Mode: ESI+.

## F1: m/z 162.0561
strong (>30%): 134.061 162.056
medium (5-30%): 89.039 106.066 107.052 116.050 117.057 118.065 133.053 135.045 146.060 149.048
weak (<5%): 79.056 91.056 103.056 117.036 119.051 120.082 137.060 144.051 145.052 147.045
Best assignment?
The ion is C9H8NO2+. RT = 28 s.
Fragment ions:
79.056 = C6H7+
89.039 = C7H5+
91.056 = C7H7+
103.056 = C8H7+
106.066 = C7H8N+
107.052 = C7H7O+
116.050 = C8H6N+
117.036 = C8H5O+
118.065 = C8H8N+
119.051 = C8H7O+
134.061 = C8H8NO+
135.045 = C8H7O2+
162.056 = C9H8NO2+ (precursor)

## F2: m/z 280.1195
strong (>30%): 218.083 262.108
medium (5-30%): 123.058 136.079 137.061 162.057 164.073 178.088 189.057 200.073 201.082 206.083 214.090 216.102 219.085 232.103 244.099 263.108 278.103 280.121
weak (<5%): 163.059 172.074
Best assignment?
The ion is C14H18NO5+. RT = 40 s.
Fragment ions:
137.061 = C8H9O2+
162.057 = C9H8NO2+
164.073 = C9H10NO2+
178.088 = C10H12NO2+
189.057 = C11H9O3+
200.073 = C12H10NO2+
206.083 = C11H12NO3+
214.090 = C13H12NO2+
216.102 = C13H14NO2+
218.083 = C12H12NO3+
244.099 = C14H14NO3+
262.108 = C14H16NO4+
280.121 = C14H18NO5+ (precursor)

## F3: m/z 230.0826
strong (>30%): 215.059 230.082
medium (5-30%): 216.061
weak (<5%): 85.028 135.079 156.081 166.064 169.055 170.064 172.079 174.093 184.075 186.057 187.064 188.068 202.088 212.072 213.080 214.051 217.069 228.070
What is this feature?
Likely formula C13H11NO3 ([M+H]+, ion C13H12NO3+). RT = 48 s.
Fragment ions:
184.075 = C12H10NO+
186.057 = C11H8NO2+
202.088 = C12H12NO2+
212.072 = C13H10NO2+
230.082 = C13H12NO3+ (precursor)

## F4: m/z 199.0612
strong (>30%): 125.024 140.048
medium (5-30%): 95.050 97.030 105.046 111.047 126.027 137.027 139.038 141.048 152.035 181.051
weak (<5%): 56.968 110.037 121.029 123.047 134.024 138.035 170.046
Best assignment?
Formula C9H10O5, ion [M+H]+. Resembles Syringic acid (COc1cc(C(=O)O)cc(OC)c1O) but not peak for peak; possibly an isomer. RT = 56 s.
Fragment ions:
95.050 = C6H7O+
97.030 = C5H5O2+
111.047 = C6H7O2+
121.029 = C7H5O2+
123.047 = C7H7O2+
125.024 = C6H5O3+
181.051 = C9H9O4+

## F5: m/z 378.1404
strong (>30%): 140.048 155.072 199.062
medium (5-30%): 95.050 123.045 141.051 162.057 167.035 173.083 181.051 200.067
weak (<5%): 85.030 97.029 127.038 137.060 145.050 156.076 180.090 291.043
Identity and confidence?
Glucosyringic acid, COc1cc(C(=O)O)cc(OC)c1OC1OC(CO)C(O)C(O)C1O or a close isomer (C15H20O10, [M+NH4]+). RT = 56 s.
Structure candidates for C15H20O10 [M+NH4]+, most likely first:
Glucosyringic acid, COc1cc(C(=O)O)cc(OC)c1OC1OC(CO)C(O)C(O)C1O (0.40)
Benzoic acid + 1O, 2MeO, O-Hex, COc1cc(C(=O)OC2OC(CO)C(O)C(O)C2O)cc(OC)c1O (0.12)
none of these (0.48)
Fragment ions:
85.030 = C4H5O2+
95.050 = C6H7O+
123.045 = C7H7O2+
127.038 = C6H7O3+
145.050 = C6H9O4+
155.072 = C8H11O3+
162.057 = C9H8NO2+
167.035 = C8H7O4+
173.083 = C8H13O4+
181.051 = C9H9O4+
199.062 = C9H11O5+

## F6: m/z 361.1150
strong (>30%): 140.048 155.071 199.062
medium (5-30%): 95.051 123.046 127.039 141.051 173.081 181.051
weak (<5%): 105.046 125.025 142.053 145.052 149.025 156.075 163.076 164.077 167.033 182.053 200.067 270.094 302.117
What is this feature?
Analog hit: 1-O-(3,4,5-Trimethoxybenzoyl)-b-D-glucopyranoside | COc1cc(C(=O)OC2OC(CO)C(O)C(O)C2O)cc(OC)c1OC | [M+H]+ | delta -14.0157 | -CH2. So [M+H]+ of C15H20O10. Reads as one CH2 fewer (demethylated form or lower homolog). The link is tentative. RT = 59 s.
Fragment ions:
95.051 = C6H7O+
123.046 = C7H7O2+
125.025 = C6H5O3+
155.071 = C8H11O3+
181.051 = C9H9O4+
199.062 = C9H11O5+

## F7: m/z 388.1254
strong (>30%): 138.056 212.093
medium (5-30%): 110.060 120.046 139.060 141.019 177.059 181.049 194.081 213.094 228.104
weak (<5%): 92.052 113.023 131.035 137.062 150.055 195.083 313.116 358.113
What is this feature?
Likely formula C16H21NO10 ([M+H]+, ion C16H22NO10+). RT = 65 s.
Fragment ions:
110.060 = C6H8NO+
120.046 = C7H6NO+
138.056 = C7H8NO2+
141.019 = C6H5O4+
181.049 = C9H9O4+
194.081 = C10H12NO3+
212.093 = C10H14NO4+
228.104 = C14H14NO2+
358.113 = C15H20NO9+

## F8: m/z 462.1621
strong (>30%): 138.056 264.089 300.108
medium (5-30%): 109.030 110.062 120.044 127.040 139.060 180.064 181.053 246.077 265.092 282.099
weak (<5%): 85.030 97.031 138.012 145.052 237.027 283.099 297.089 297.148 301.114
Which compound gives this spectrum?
Likely formula C19H27NO12 ([M+H]+, ion C19H28NO12+). RT = 66 s.
Fragment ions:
85.030 = C4H5O2+
109.030 = C6H5O2+
110.062 = C6H8NO+
120.044 = C7H6NO+
127.040 = C6H7O3+
138.056 = C7H8NO2+
145.052 = C6H9O4+
246.077 = C13H12NO4+
264.089 = C13H14NO5+
282.099 = C13H16NO6+

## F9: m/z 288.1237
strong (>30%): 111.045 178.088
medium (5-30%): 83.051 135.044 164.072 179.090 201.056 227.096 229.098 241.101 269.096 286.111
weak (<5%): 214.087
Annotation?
The ion is C16H18NO4+. RT = 81 s.
Fragment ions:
83.051 = C5H7O+
111.045 = C6H7O2+
135.044 = C8H7O2+
164.072 = C9H10NO2+
178.088 = C10H12NO2+
201.056 = C12H9O3+
214.087 = C13H12NO2+

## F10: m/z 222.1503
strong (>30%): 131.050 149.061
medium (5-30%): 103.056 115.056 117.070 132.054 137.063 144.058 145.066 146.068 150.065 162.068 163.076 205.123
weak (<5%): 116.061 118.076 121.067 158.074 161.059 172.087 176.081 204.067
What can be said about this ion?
The ion is C13H20NO2+. Likely class: Tetrahydroisoquinolines. RT = 112 s.
Fragment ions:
103.056 = C8H7+
115.056 = C9H7+
117.070 = C9H9+
137.063 = C8H9O2+
145.066 = C10H9O+
149.061 = C9H9O2+
163.076 = C10H11O2+
205.123 = C13H17O2+

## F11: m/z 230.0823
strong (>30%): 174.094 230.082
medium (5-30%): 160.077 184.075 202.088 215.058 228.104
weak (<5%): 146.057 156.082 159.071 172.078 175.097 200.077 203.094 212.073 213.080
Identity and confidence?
C13H12NO3+ fits the precursor and fragments; [M+H]+ of C13H11NO3. Structure not assigned. RT = 139 s.
Fragment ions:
156.082 = C11H10N+
160.077 = C10H10NO+
172.078 = C11H10NO+
174.094 = C11H12NO+
184.075 = C12H10NO+
202.088 = C12H12NO2+
212.073 = C13H10NO2+
230.082 = C13H12NO3+ (precursor)

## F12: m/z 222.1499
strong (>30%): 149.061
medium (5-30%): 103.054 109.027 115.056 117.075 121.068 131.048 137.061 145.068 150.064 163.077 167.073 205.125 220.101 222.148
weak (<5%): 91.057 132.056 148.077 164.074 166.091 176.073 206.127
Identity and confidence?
The ion is C13H20NO2+. RT = 181 s.
Fragment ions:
103.054 = C8H7+
115.056 = C9H7+
121.068 = C8H9O+
137.061 = C8H9O2+
145.068 = C10H9O+
148.077 = C9H10NO+
149.061 = C9H9O2+
163.077 = C10H11O2+
205.125 = C13H17O2+
222.148 = C13H20NO2+ (precursor)

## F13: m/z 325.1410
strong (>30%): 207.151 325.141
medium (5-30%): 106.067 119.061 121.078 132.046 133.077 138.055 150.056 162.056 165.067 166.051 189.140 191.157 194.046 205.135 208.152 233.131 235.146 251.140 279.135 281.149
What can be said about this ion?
Likely formula C15H20N2O6 ([M+H]+, ion C15H21N2O6+). RT = 189 s.
Structure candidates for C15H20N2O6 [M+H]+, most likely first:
CCC(C)C(N=CC=C1C=C(C(=O)O)NC(C(=O)O)C1)C(=O)O (0.39)
CC(C)CC(N=CC=C1C=C(C(=O)O)NC(C(=O)O)C1)C(=O)O (0.09)
none of these (0.52)
Fragment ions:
106.067 = C7H8N+
119.061 = C7H7N2+
121.078 = C7H9N2+
132.046 = C8H6NO+
133.077 = C8H9N2+
138.055 = C7H8NO2+
150.056 = C8H8NO2+
162.056 = C9H8NO2+
165.067 = C8H9N2O2+
166.051 = C8H8NO3+
189.140 = C12H17N2+
191.157 = C12H19N2+
194.046 = C9H8NO4+
205.135 = C12H17N2O+
207.151 = C12H19N2O+
233.131 = C13H17N2O2+
235.146 = C13H19N2O2+
251.140 = C13H19N2O3+
279.135 = C14H19N2O4+
281.149 = C14H21N2O4+
325.141 = C15H21N2O6+ (precursor)

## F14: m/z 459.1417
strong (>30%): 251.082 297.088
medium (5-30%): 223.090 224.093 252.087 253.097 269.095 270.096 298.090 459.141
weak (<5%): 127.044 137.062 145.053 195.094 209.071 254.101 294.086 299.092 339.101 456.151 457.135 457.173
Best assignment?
Likely formula C22H22N2O9 ([M+H]+, ion C22H23N2O9+). RT = 190 s.
Structure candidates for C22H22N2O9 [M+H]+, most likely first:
O=C(O)c1cc(C=Cn2ccc3cc(OC4OC(CO)C(O)C(O)C4O)c(O)cc32)ccn1 (0.35)
none of these (0.65)
Fragment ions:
223.090 = C14H11N2O+
251.082 = C15H11N2O2+
253.097 = C15H13N2O2+
269.095 = C15H13N2O3+
294.086 = C10H16NO9+
297.088 = C16H13N2O4+

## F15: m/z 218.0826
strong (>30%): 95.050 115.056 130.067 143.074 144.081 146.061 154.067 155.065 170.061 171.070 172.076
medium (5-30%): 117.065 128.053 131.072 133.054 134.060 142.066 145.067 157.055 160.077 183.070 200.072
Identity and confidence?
Likely formula C12H11NO3 ([M+H]+, ion C12H12NO3+). RT = 197 s.
Fragment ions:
95.050 = C6H7O+
115.056 = C9H7+
130.067 = C9H8N+
134.060 = C8H8NO+
142.066 = C10H8N+
144.081 = C10H10N+
145.067 = C10H9O+
146.061 = C9H8NO+
154.067 = C11H8N+
160.077 = C10H10NO+
170.061 = C11H8NO+
172.076 = C11H10NO+
200.072 = C12H10NO2+

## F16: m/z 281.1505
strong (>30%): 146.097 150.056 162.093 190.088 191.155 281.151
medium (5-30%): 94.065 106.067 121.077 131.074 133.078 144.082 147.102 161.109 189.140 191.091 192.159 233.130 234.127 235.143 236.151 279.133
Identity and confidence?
Tentative composition C14H21N2O4+. RT = 200 s.
Fragment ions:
94.065 = C6H8N+
106.067 = C7H8N+
121.077 = C7H9N2+
133.078 = C8H9N2+
144.082 = C10H10N+
146.097 = C10H12N+
150.056 = C8H8NO2+
161.109 = C10H13N2+
162.093 = C10H12NO+
189.140 = C12H17N2+
190.088 = C11H12NO2+
191.155 = C12H19N2+
233.130 = C13H17N2O2+
235.143 = C13H19N2O2+
281.151 = C14H21N2O4+ (precursor)

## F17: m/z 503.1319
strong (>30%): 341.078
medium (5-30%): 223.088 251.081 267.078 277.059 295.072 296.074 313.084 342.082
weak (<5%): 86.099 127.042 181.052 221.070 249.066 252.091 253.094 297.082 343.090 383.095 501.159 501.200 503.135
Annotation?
Likely formula C23H22N2O11 ([M+H]+, ion C23H23N2O11+). RT = 200 s.
Structure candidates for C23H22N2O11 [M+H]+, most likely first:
O=C(O)c1cc(C=Cn2ccc3cc(OC4OC(CO)C(O)C(O)C4O)c(O)cc32)cc(C(=O)O)n1 (0.44)
none of these (0.56)
Fragment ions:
223.088 = C14H11N2O+
251.081 = C15H11N2O2+
267.078 = C15H11N2O3+
277.059 = C10H13O9+
295.072 = C16H11N2O4+
313.084 = C16H13N2O5+
341.078 = C17H13N2O6+
503.135 = C23H23N2O11+ (precursor)

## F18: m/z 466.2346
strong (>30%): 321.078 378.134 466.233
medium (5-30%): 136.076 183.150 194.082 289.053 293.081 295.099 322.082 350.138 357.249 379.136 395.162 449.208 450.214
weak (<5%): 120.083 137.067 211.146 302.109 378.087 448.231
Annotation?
Likely formula C26H31N3O5 ([M+H]+, ion C26H32N3O5+). RT = 202 s.
Structure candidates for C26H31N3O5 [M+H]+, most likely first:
COc1cc2ccc1Oc1cc(ccc1O)C=CC(=O)NCCCCNCCCNC(=O)C=C2 (0.18)
COc1cc2ccc1C=CC(=O)NCCCCNCCCNC(=O)C=Cc1ccc(O)c(c1)O2 (0.16)
none of these (0.66)
Fragment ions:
136.076 = C8H10NO+
183.150 = C10H19N2O+
194.082 = C10H12NO3+
293.081 = C18H13O4+
295.099 = C18H15O4+
321.078 = C19H13O5+
350.138 = C21H20NO4+
378.134 = C22H20NO5+
395.162 = C22H23N2O5+
449.208 = C26H29N2O5+
466.233 = C26H32N3O5+ (precursor)

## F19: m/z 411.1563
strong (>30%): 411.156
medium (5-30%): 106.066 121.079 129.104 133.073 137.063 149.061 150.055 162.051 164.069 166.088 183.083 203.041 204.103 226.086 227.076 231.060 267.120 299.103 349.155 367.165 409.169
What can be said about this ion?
Unknown. RT = 205 s

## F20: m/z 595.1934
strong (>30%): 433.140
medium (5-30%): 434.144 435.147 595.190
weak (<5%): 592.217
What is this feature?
Unassigned. RT = 209 s

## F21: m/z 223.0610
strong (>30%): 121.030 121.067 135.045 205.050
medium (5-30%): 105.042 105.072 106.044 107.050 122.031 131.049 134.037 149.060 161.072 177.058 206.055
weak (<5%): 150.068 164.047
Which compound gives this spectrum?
Likely formula C11H10O5 ([M+H]+, ion C11H11O5+). RT = 212 s.
Fragment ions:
105.072 = C8H9+
107.050 = C7H7O+
121.030 = C7H5O2+
121.067 = C8H9O+
131.049 = C9H7O+
135.045 = C8H7O2+
149.060 = C9H9O2+
177.058 = C10H9O3+
205.050 = C11H9O4+

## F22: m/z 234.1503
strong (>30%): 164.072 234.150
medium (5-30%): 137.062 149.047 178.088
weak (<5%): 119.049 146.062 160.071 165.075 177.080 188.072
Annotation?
The ion is C14H20NO2+. RT = 215 s.
Fragment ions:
137.062 = C8H9O2+
164.072 = C9H10NO2+
178.088 = C10H12NO2+
234.150 = C14H20NO2+ (precursor)

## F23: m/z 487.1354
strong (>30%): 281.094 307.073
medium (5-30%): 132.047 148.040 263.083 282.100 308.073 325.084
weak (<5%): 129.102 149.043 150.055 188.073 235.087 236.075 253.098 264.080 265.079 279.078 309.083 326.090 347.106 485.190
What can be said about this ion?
No annotation. RT = 216 s

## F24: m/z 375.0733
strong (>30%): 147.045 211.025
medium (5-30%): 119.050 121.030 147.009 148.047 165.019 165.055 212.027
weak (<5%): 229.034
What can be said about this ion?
No confident match or formula. RT = 227 s

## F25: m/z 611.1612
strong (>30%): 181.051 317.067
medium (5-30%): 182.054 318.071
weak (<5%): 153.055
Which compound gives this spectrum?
The ion is C27H31O16+. RT = 233 s.
Fragment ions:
181.051 = C9H9O4+
317.067 = C16H13O7+

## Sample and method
Source given for the study: food metagenome
Acquired on: maXis
Preparation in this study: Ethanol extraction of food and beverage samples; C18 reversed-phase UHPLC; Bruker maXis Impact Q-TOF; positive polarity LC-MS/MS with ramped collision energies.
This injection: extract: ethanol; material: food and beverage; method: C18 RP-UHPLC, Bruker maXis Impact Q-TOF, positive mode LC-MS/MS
Project: Global Foodomics dataset 3500
MassIVE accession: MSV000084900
